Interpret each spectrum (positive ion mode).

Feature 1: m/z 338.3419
strong (>30%): 109.101 [C8H13+] 303.305 [C22H39+ (H2O + NH3 lost)] 321.316 [C22H41O+ (NH3 lost)] 338.342 [C22H44NO+ (precursor)]
medium (5-30%): 100.076 [C5H10NO+] 107.086 [C8H11+] 111.081 111.117 [C8H15+] 114.092 [C6H12NO+] 121.101 [C9H13+] 123.117 [C9H15+] 125.132 128.107 [C7H14NO+] 135.117 [C10H15+] 137.133 [C10H17+] 139.112 [C9H15O+ (C13H29N lost)] 142.123 [C8H16NO+ (C14H28 lost)] 149.133 [C11H17+ (C11H27NO lost)] 153.128 [C10H17O+ (C12H27N lost)] 163.148 [C12H19+ (C10H25NO lost)] 209.078 298.312
Assignment: Tentative: FA 22:1 amide (C22H43NO, [M+H]+). RT = 523 s

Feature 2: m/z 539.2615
strong (>30%): 495.272 [C26H35N6O4+ (CO2 lost)] 539.262 [C27H35N6O6+ (precursor)]
medium (5-30%): 141.102 [C7H13N2O+] 183.124 [C8H15N4O+] 215.118 [C13H15N2O+] 243.113 [C14H15N2O2+] 243.150 [C15H19N2O+] 270.124 [C15H16N3O2+] 285.171 [C16H21N4O+] 313.167 [C17H21N4O2+] 330.193 [C17H24N5O2+] 339.171 [C20H23N2O3+] 348.203 [C17H26N5O3+ (C10H9NO3 lost)] 436.224 [C25H30N3O4+ (C2H5N3O2 lost)] 478.246 [C26H32N5O4+ (CH3NO2 lost)] 496.275
weak (<5%): 140.082 [C6H10N3O+] 242.129 [C14H16N3O+]
Assignment: C27H35N6O6+; most likely C27H34N6O6 as [M+H]+. No structure assigned. Class: Carboxylic acids and derivatives. RT = 220 s

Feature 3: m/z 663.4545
strong (>30%): 495.266 [C30H40O4P+ (C12H24 lost)] 551.329 [C34H48O4P+ (C8H16 lost)]
medium (5-30%): 439.204 [C26H32O4P+] 496.270 552.332 607.392 [C38H56O4P+ (C4H8 lost)]
Assignment: C42H63O4P, seen as [M+H]+. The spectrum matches Tris(2,4-di-tert-butylphenyl)phosphate, CC(C)(C)c1ccc(OP(=O)(Oc2ccc(C(C)(C)C)cc2C(C)(C)C)Oc2ccc(C(C)(C)C)cc2C(C)(C)C)c(C(C)(C)C)c1 (MSI level 2). RT = 517 s

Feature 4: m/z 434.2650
strong (>30%): 120.081 162.091 [C10H12NO+] 275.176 [C16H23N2O2+ (C7H13NO3 lost)]
medium (5-30%): 128.107 [C7H14NO+] 163.095 229.170 [C15H21N2+] 245.186 [C12H25N2O3+ (C11H11NO2 lost)] 257.165 [C16H21N2O+ (C7H15NO4 lost)] 276.179 303.171 [C17H23N2O3+ (C6H13NO2 lost)]
weak (<5%): 285.160 [C17H21N2O2+ (C6H15NO3 lost)] 287.197 [C14H27N2O4+ (C9H9NO lost)]
Assignment: C23H36N3O5+; most likely C23H35N3O5 as [M+H]+. No structure assigned. RT = 292 s

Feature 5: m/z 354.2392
strong (>30%): 167.155 [C10H19N2+ (C8H13NO4 lost)] 195.149 [C11H19N2O+ (C7H13NO3 lost)] 223.144 [C12H19N2O2+ (C6H13NO2 lost)] 257.186 [C13H25N2O3+ (C5H7NO lost)]
medium (5-30%): 168.158 201.124 [C9H17N2O3+ (C9H15NO lost)] 224.148 354.239 [C18H32N3O4+ (precursor)]
weak (<5%): 120.081 196.153
Assignment: C18H32N3O4+; most likely C18H31N3O4 as [M+H]+. No structure assigned. RT = 183 s

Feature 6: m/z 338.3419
strong (>30%): 109.101 [C8H13+] 135.117 [C10H15+] 303.305 [C22H39+ (H2O + NH3 lost)] 321.316 [C22H41O+ (NH3 lost)] 338.342 [C22H44NO+ (precursor)]
medium (5-30%): 100.076 107.086 111.081 111.117 [C8H15+] 114.092 [C6H12NO+] 121.101 [C9H13+] 123.117 [C9H15+] 125.096 125.133 [C9H17+] 128.107 [C7H14NO+] 137.133 [C10H17+] 139.112 [C9H15O+ (C13H29N lost)] 142.123 [C8H16NO+ (C14H28 lost)] 149.133 [C11H17+ (C11H27NO lost)] 163.148 [C12H19+ (C10H25NO lost)] 177.164 [C13H21+ (C9H23NO lost)] 209.079
Assignment: [M+H]+ of C22H43NO. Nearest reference: FA 22:1 amide; the fit is partial. Double-bond position and branching are not determined. RT = 508 s

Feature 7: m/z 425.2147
strong (>30%): 123.042 [C5H8NaO2+] 137.057 [C6H10NaO2+] 181.084 [C8H14NaO3+] 237.110 [C11H18NaO4+ (C9H16O4 lost)] 295.152 [C14H24NaO5+ (C6H10O3 lost)] 425.215 [C20H34NaO8+ (precursor)]
medium (5-30%): 121.062 [C6H10NaO+] 163.073 [C8H12NaO2+] 177.089 [C9H14NaO2+] 179.068 [C8H12NaO3+] 179.104 [C9H16NaO2+] 193.084 [C9H14NaO3+] 195.099 [C9H16NaO3+] 209.078 [C9H14NaO4+] 221.115 [C11H18NaO3+] 223.094 [C10H16NaO4+] 235.131 [C12H20NaO3+ (C8H14O5 lost)] 251.126 [C12H20NaO4+ (C8H14O4 lost)] 253.104 [C11H18NaO5+ (C9H16O3 lost)] 255.120 [C11H20NaO5+ (C9H14O3 lost)] 351.179 [C17H28NaO6+ (C3H6O2 lost)] 385.183 [C17H30NaO8+ (C3H4 lost)]
Assignment: C20H34NaO8+; most likely C20H34O8 as [M+Na]+. No structure assigned. RT = 582 s

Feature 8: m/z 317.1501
strong (>30%): 168.090 [C8H12N2O2+•] 317.150 [C17H21N2O4+ (precursor)]
medium (5-30%): 123.092 [C7H11N2+ (C10H10O4 lost)] 256.133 [C16H18NO2+ (CH3NO2 lost)] 271.144 [C16H19N2O2+ (CH2O2 lost)] 298.155
weak (<5%): 124.100 153.066 [C7H9N2O2+ (C10H12O2 lost)] 171.113 [C8H15N2O2+ (C9H6O2 lost)] 175.087 [C10H11N2O+ (C7H10O3 lost)] 188.071 [C11H10NO2+ (C6H11NO2 lost)] 205.097 [C11H13N2O2+ (C6H8O2 lost)] 210.128 [C15H16N+ (C2H5NO4 lost)] 212.143 [C15H18N+ (C2H3NO4 lost)] 225.139 [C15H17N2+ (C2H4O4 lost)] 243.150 [C15H19N2O+ (C2H2O3 lost)] 244.121 270.160 273.160 [C16H21N2O2+ (CO2 lost)] 299.159 299.176
Assignment: C17H21N2O4+; most likely C17H20N2O4 as [M+H]+. No structure assigned. RT = 181 s

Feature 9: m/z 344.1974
strong (>30%): 158.097 [C11H12N+ (C8H14N2O3 lost)]
medium (5-30%): 141.102 [C7H13N2O+] 168.081 [C12H10N+ (C7H16N2O3 lost)] 170.097 [C12H12N+ (C7H14N2O3 lost)] 184.076 [C12H10NO+ (C7H16N2O2 lost)] 185.107 [C12H13N2+ (C7H13NO3 lost)] 187.123 [C12H15N2+ (C7H11NO3 lost)] 196.076 [C13H10NO+ (C6H16N2O2 lost)] 327.171 [C19H23N2O3+ (NH3 lost)]
weak (<5%): 128.107 [C7H14NO+] 132.102 [C6H14NO2+] 144.081 [C10H10N+] 159.100 344.197 [C19H26N3O3+ (precursor)]
Assignment: C19H26N3O3+; most likely C19H25N3O3 as [M+H]+. No structure assigned. RT = 190 s.
Chance of each structure for C19H25N3O3 [M+H]+: 11% CCC(C)C(NC(=O)C1Cc2c([nH]c3ccccc23)C(C)N1)C(=O)O (in silico) | 3% CC(C)CC(NC(=O)C1Cc2c([nH]c3ccccc23)C(C)N1)C(=O)O (in silico) | 86% other

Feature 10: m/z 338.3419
strong (>30%): 149.133 [C11H17+ (C11H27NO lost)] 303.305 [C22H39+ (H2O + NH3 lost)] 321.315 [C22H41O+ (NH3 lost)] 338.342 [C22H44NO+ (precursor)]
medium (5-30%): 100.076 [C5H10NO+] 107.085 [C8H11+] 109.101 [C8H13+] 111.081 111.117 [C8H15+] 114.091 [C6H12NO+] 121.101 [C9H13+] 123.117 [C9H15+] 125.096 [C8H13O+] 125.132 128.107 [C7H14NO+] 135.117 [C10H15+] 139.112 [C9H15O+ (C13H29N lost)] 163.148 [C12H19+ (C10H25NO lost)] 177.164 [C13H21+ (C9H23NO lost)] 191.179 209.079 297.131
Assignment: [M+H]+ of C22H43NO. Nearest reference: FA 22:1 amide; the fit is partial. The chain is known only by its carbons and double bonds. RT = 544 s

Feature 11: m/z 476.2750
strong (>30%): 120.966 299.258 [C18H35O3+ (C3H9NNaO4P lost)] 419.217 [C18H37NaO7P+ (C3H7N lost)]
medium (5-30%): 178.024 [C3H10NNaO4P+] 300.262 321.240 [C18H34NaO3+ (C3H10NO4P lost)] 420.221
Assignment: C21H44NNaO7P+; most likely C21H44NO7P as [M+Na]+. No structure assigned. RT = 411 s.
Chance of each structure for C21H44NO7P [M+Na]+: 29% CCC(C)CCCCCCCCCCC(=O)OCC(O)COP(=O)(O)OCCNC | 13% CCCCCCCCCCCCCCC(=O)OCC(O)COP(=O)(O)OCCNC (in silico) | 58% other

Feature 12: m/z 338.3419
strong (>30%): 303.305 [C22H39+ (H2O + NH3 lost)] 321.316 [C22H41O+ (NH3 lost)] 338.342 [C22H44NO+ (precursor)]
medium (5-30%): 100.076 107.086 109.101 [C8H13+] 111.081 111.117 [C8H15+] 114.092 [C6H12NO+] 121.101 [C9H13+] 123.117 [C9H15+] 125.096 125.133 [C9H17+] 128.107 [C7H14NO+] 135.117 [C10H15+] 139.112 [C9H15O+ (C13H29N lost)] 142.123 [C8H16NO+ (C14H28 lost)] 149.133 [C11H17+ (C11H27NO lost)] 163.148 [C12H19+ (C10H25NO lost)] 177.164 [C13H21+ (C9H23NO lost)] 191.179 209.078
Assignment: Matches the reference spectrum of FA 22:1 amide: C22H43NO, ion [M+H]+. Double-bond position and branching are not determined. RT = 539 s

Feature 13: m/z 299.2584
strong (>30%): 299.258 [C18H35O3+ (precursor)]
medium (5-30%): 109.101 [C8H13+ (C10H22O3 lost)] 111.117 [C8H15+ (C10H20O3 lost)] 113.060 [C6H9O2+ (C12H26O lost)] 123.081 [C8H11O+ (C10H24O2 lost)] 123.117 [C9H15+ (C9H20O3 lost)] 137.133 [C10H17+ (C8H18O3 lost)] 243.232 [C15H31O2+ (C3H4O lost)]
weak (<5%): 101.060 [C5H9O2+ (C13H26O lost)] 109.065 [C7H9O+ (C11H26O2 lost)] 110.104 111.044 [C6H7O2+ (C12H28O lost)] 119.086 [C9H11+ (C9H24O3 lost)] 121.101 [C9H13+ (C9H22O3 lost)] 125.133 [C9H17+ (C9H18O3 lost)] 135.081 [C9H11O+ (C9H24O2 lost)] 149.133 [C11H17+ (C7H18O3 lost)] 151.148 [C11H19+ (C7H16O3 lost)] 187.112 245.154 281.138 281.175
Assignment: Ion formula C18H35O3+; adduct and structure open. RT = 428 s

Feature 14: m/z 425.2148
strong (>30%): 123.042 [C5H8NaO2+] 137.057 [C6H10NaO2+] 181.084 [C8H14NaO3+] 237.110 [C11H18NaO4+ (C9H16O4 lost)] 295.152 [C14H24NaO5+ (C6H10O3 lost)] 425.215 [C20H34NaO8+ (precursor)]
medium (5-30%): 121.062 [C6H10NaO+] 151.073 [C7H12NaO2+] 177.089 [C9H14NaO2+] 179.068 [C8H12NaO3+] 179.104 [C9H16NaO2+] 193.084 [C9H14NaO3+] 195.099 [C9H16NaO3+] 197.079 [C8H14NaO4+] 209.078 [C9H14NaO4+] 221.115 [C11H18NaO3+] 223.094 [C10H16NaO4+] 235.131 [C12H20NaO3+ (C8H14O5 lost)] 251.126 [C12H20NaO4+ (C8H14O4 lost)] 253.105 [C11H18NaO5+ (C9H16O3 lost)] 293.136 [C14H22NaO5+ (C6H12O3 lost)] 351.178 [C17H28NaO6+ (C3H6O2 lost)]
Assignment: C20H34NaO8+; most likely C20H34O8 as [M+Na]+. No structure assigned. RT = 636 s

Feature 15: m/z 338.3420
strong (>30%): 109.101 [C8H13+] 111.117 [C8H15+] 135.117 [C10H15+] 149.133 [C11H17+ (C11H27NO lost)] 209.079 303.305 [C22H39+ (H2O + NH3 lost)] 321.316 [C22H41O+ (NH3 lost)] 338.342 [C22H44NO+ (precursor)]
medium (5-30%): 100.076 [C5H10NO+] 107.086 [C8H11+] 111.081 114.091 [C6H12NO+] 121.101 [C9H13+] 123.042 123.080 123.117 [C9H15+] 125.096 [C8H13O+] 125.132 128.107 [C7H14NO+] 139.112 [C9H15O+ (C13H29N lost)] 142.123 [C8H16NO+ (C14H28 lost)] 163.148 [C12H19+ (C10H25NO lost)]
Assignment: Level 3: C22H43NO | [M+H]+ | FA 22:1 amide or isomer. RT = 497 s

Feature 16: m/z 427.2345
strong (>30%): 144.081 [C10H10N+] 171.092 [C11H11N2+] 199.087 [C12H11N2O+] 240.150 [C15H18N3+ (C8H13NO4 lost)] 268.145 [C16H18N3O+ (C7H13NO3 lost)] 296.140 [C17H18N3O2+ (C6H13NO2 lost)] 313.155 [C18H21N2O3+ (C5H10N2O lost)] 330.182 [C18H24N3O3+ (C5H7NO lost)]
medium (5-30%): 125.071 [C6H9N2O+] 130.065 [C9H8N+] 145.084 156.081 [C11H10N+] 170.060 [C11H8NO+] 173.108 [C11H13N2+] 182.060 [C12H8NO+] 227.082 [C13H11N2O2+] 297.143 301.155 [C17H21N2O3+ (C6H10N2O lost)] 331.186 427.235 [C23H31N4O4+ (precursor)]
weak (<5%): 269.148
Assignment: C23H31N4O4+; most likely C23H30N4O4 as [M+H]+. No structure assigned. Class: Carboxylic acids and derivatives. RT = 208 s

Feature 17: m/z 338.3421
strong (>30%): 109.101 [C8H13+] 121.101 [C9H13+] 135.117 [C10H15+] 209.079 303.305 [C22H39+ (H2O + NH3 lost)] 321.315 [C22H41O+ (NH3 lost)] 338.342 [C22H44NO+ (precursor)]
medium (5-30%): 100.076 [C5H10NO+] 107.086 [C8H11+] 111.081 111.117 [C8H15+] 114.091 [C6H12NO+] 123.117 [C9H15+] 125.096 [C8H13O+] 125.132 137.133 [C10H17+] 149.133 [C11H17+ (C11H27NO lost)] 163.148 [C12H19+ (C10H25NO lost)] 191.180 233.900 255.900 297.131
Assignment: Tentative: FA 22:1 amide (C22H43NO, [M+H]+). The chain is known only by its carbons and double bonds. RT = 492 s

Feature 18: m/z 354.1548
strong (>30%): 120.081 216.102 [C13H14NO2+ (C4H10O5 lost)] 336.144 [C17H22NO6+ (H2O lost)]
medium (5-30%): 103.039 [C4H7O3+] 115.039 [C5H7O3+] 189.076 [C8H13O5+ (C9H11NO2 lost)] 222.113 [C12H16NO3+ (C5H8O4 lost)] 234.113 [C13H16NO3+ (C4H8O4 lost)] 244.097 [C14H14NO3+ (C3H10O4 lost)] 337.148
Assignment: C17H24NO7+; most likely C17H23NO7 as [M+H]+. No structure assigned. RT = 189 s

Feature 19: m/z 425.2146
strong (>30%): 123.042 [C5H8NaO2+] 137.058 [C6H10NaO2+] 177.089 [C9H14NaO2+] 181.084 [C8H14NaO3+] 237.110 [C11H18NaO4+ (C9H16O4 lost)] 295.152 [C14H24NaO5+ (C6H10O3 lost)] 425.215 [C20H34NaO8+ (precursor)]
medium (5-30%): 121.062 [C6H10NaO+] 179.068 [C8H12NaO3+] 179.104 [C9H16NaO2+] 193.084 [C9H14NaO3+] 195.099 [C9H16NaO3+] 209.078 [C9H14NaO4+] 223.094 [C10H16NaO4+] 235.094 [C11H16NaO4+ (C9H18O4 lost)] 235.130 [C12H20NaO3+ (C8H14O5 lost)] 251.125 [C12H20NaO4+ (C8H14O4 lost)] 253.105 [C11H18NaO5+ (C9H16O3 lost)] 255.121 [C11H20NaO5+ (C9H14O3 lost)] 293.136 [C14H22NaO5+ (C6H12O3 lost)] 311.147 [C14H24NaO6+ (C6H10O2 lost)] 351.178 [C17H28NaO6+ (C3H6O2 lost)]
Assignment: C20H34NaO8+; most likely C20H34O8 as [M+Na]+. No structure assigned. RT = 611 s

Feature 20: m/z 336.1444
strong (>30%): 120.081 216.102 [C13H14NO2+ (C4H8O4 lost)] 336.144 [C17H22NO6+ (precursor)]
medium (5-30%): 103.039 [C4H7O3+] 103.054 [C8H7+] 115.039 [C5H7O3+] 121.084 166.086 [C9H12NO2+ (C8H10O4 lost)] 217.106 222.113 [C12H16NO3+ (C5H6O3 lost)] 244.097 [C14H14NO3+ (C3H8O3 lost)] 318.134 [C17H20NO5+ (H2O lost)]
weak (<5%): 189.076 [C8H13O5+ (C9H9NO lost)] 234.113 [C13H16NO3+ (C4H6O3 lost)]
Assignment: Ion formula C17H22NO6+; adduct and structure open. RT = 188 s

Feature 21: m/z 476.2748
strong (>30%): 419.217 [C18H37NaO7P+ (C3H7N lost)]
medium (5-30%): 299.258 [C18H35O3+ (C3H9NNaO4P lost)] 401.207 [C18H35NaO6P+ (C3H9NO lost)] 420.221
weak (<5%): 402.210
Assignment: C21H44NNaO7P+; most likely C21H44NO7P as [M+Na]+. No structure assigned. RT = 421 s.
Chance of each structure for C21H44NO7P [M+Na]+: 30% CCC(C)CCCCCCCCCCC(=O)OCC(O)COP(=O)(O)OCCNC | 14% CCCCCCCCCCCCCCC(=O)OCC(O)COP(=O)(O)OCCNC (in silico) | 56% other

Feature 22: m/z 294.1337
strong (>30%): 120.081 180.102 [C10H14NO2+ (C5H6O3 lost)] 216.102 [C13H14NO2+ (C2H6O3 lost)]
medium (5-30%): 115.039 [C5H7O3+ (C10H13NO2 lost)] 121.065 [C8H9O+ (C7H11NO4 lost)] 131.049 [C9H7O+ (C6H13NO4 lost)] 163.076 [C10H11O2+ (C5H9NO3 lost)] 217.106 234.113 [C13H16NO3+ (C2H4O2 lost)] 244.097 [C14H14NO3+ (CH6O2 lost)] 276.123 [C15H18NO4+ (H2O lost)]
Assignment: C15H20NO5+; most likely C15H19NO5 as [M+H]+. No structure assigned. RT = 237 s.
Chance of each structure for C15H19NO5 [M+H]+: 6% COC(=O)C(Cc1ccccc1)NC(=O)CC(C)C(=O)O | 5% COC(=O)C(Cc1ccccc1)NC(=O)CCCC(=O)O | 5% COC(=O)C(Cc1ccccc1)NC(=O)C(C)CC(=O)O | 84% other

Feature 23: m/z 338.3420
strong (>30%): 303.305 [C22H39+ (H2O + NH3 lost)] 321.316 [C22H41O+ (NH3 lost)] 338.342 [C22H44NO+ (precursor)]
medium (5-30%): 100.076 107.086 109.101 [C8H13+] 111.081 111.117 [C8H15+] 114.091 [C6H12NO+] 121.101 [C9H13+] 123.117 [C9H15+] 125.133 [C9H17+] 128.107 [C7H14NO+] 135.117 [C10H15+] 137.133 [C10H17+] 139.112 [C9H15O+ (C13H29N lost)] 149.133 [C11H17+ (C11H27NO lost)] 153.128 [C10H17O+ (C12H27N lost)] 163.148 [C12H19+ (C10H25NO lost)] 177.164 [C13H21+ (C9H23NO lost)] 209.079 298.311
Assignment: Level 3: C22H43NO | [M+H]+ | FA 22:1 amide or isomer. Double-bond position and branching are not determined. RT = 513 s

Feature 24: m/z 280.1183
strong (>30%): 120.081 166.087 [C9H12NO2+ (C5H6O3 lost)] 216.102 [C13H14NO2+ (CH2O2 + H2O lost)]
medium (5-30%): 115.039 [C5H7O3+ (C9H11NO2 lost)] 131.049 [C9H7O+ (C5H11NO4 lost)] 217.106 244.097 [C14H14NO3+ (2 H2O lost)] 262.108 [C14H16NO4+ (H2O lost)]
weak (<5%): 121.084 234.113 [C13H16NO3+ (CH2O2 lost)] 239.089
Assignment: C14H18NO5+; most likely C14H17NO5 as [M+H]+. No structure assigned. RT = 200 s.
Chance of each structure for C14H17NO5 [M+H]+: 14% 5-[[(1S)-1-carboxy-2-phenylethyl]amino]-5-oxopentanoic acid, O=C(O)CCCC(=O)NC(Cc1ccccc1)C(=O)O | 4% CC(CC(=O)NC(Cc1ccccc1)C(=O)O)C(=O)O (in silico) | 4% CC(CC(=O)O)C(=O)NC(Cc1ccccc1)C(=O)O (in silico) | 78% other

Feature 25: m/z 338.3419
strong (>30%): 109.101 [C8H13+] 111.117 [C8H15+] 135.117 [C10H15+] 303.305 [C22H39+ (H2O + NH3 lost)] 321.316 [C22H41O+ (NH3 lost)] 338.342 [C22H44NO+ (precursor)]
medium (5-30%): 100.076 [C5H10NO+] 111.081 114.091 [C6H12NO+] 121.101 [C9H13+] 123.117 [C9H15+] 125.096 [C8H13O+] 125.133 128.107 [C7H14NO+] 137.133 [C10H17+] 139.112 [C9H15O+ (C13H29N lost)] 142.123 [C8H16NO+ (C14H28 lost)] 149.133 [C11H17+ (C11H27NO lost)] 163.148 [C12H19+ (C10H25NO lost)] 209.079 298.311 320.303
Assignment: Tentative: FA 22:1 amide (C22H43NO, [M+H]+). RT = 518 s

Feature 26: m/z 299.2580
strong (>30%): 299.258 [C18H35O3+ (precursor)]
medium (5-30%): 109.101 [C8H13+ (C10H22O3 lost)] 111.117 [C8H15+ (C10H20O3 lost)] 123.117 [C9H15+ (C9H20O3 lost)] 137.133 [C10H17+ (C8H18O3 lost)] 243.232 [C15H31O2+ (C3H4O lost)]
weak (<5%): 103.076 [C5H11O2+ (C13H24O lost)] 111.044 [C6H7O2+ (C12H28O lost)] 113.060 [C6H9O2+ (C12H26O lost)] 113.970 121.101 [C9H13+ (C9H22O3 lost)] 123.081 [C8H11O+ (C10H24O2 lost)] 125.096 [C8H13O+ (C10H22O2 lost)] 125.133 [C9H17+ (C9H18O3 lost)] 135.117 [C10H15+ (C8H20O3 lost)] 137.096 [C9H13O+ (C9H22O2 lost)] 151.075 151.148 [C11H19+ (C7H16O3 lost)] 153.091 [C9H13O2+ (C9H22O lost)] 207.210 [C15H27+ (C3H8O3 lost)] 253.180 255.123
Assignment: Ion formula C18H35O3+; adduct and structure open. RT = 410 s

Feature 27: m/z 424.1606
strong (>30%): 120.081 242.118 [C15H16NO2+ (C5H10O7 lost)] 268.097 286.108 [C16H16NO4+ (C4H10O5 lost)]
medium (5-30%): 139.039 [C7H7O3+] 166.086 [C9H12NO2+] 167.034 [C8H7O4+] 169.086 [C9H13O3+] 186.091 [C12H12NO+] 213.076 [C10H13O5+] 222.113 [C12H16NO3+] 240.102 [C15H14NO2+ (C5H12O7 lost)] 241.071 [C11H13O6+ (C9H13NO3 lost)] 259.081 [C11H15O7+ (C9H11NO2 lost)] 270.113 [C16H16NO3+ (C4H10O6 lost)] 288.123 [C16H18NO4+ (C4H8O5 lost)] 314.102 [C17H16NO5+ (C3H10O4 lost)] 314.139 [C18H20NO4+ (C2H6O5 lost)] 342.134 [C19H20NO5+ (CH6O4 lost)] 360.145 [C19H22NO6+ (CH2O2 + H2O lost)] 362.160 [C19H24NO6+ (CH2O3 lost)] 406.150 [C20H24NO8+ (H2O lost)]
Assignment: Ion formula C20H26NO9+; adduct and structure open. RT = 185 s

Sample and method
Organism: Brevibacillus sp. CF112
Mass spectrometer: Q Exactive
Method: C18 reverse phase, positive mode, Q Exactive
Strain: Brevibacillus sp. CF112
Extract: methanol-water (1:1)
Material: culture supernatant
Medium: R2A
Dataset: Populus trees 153 microbial isolates
Accession: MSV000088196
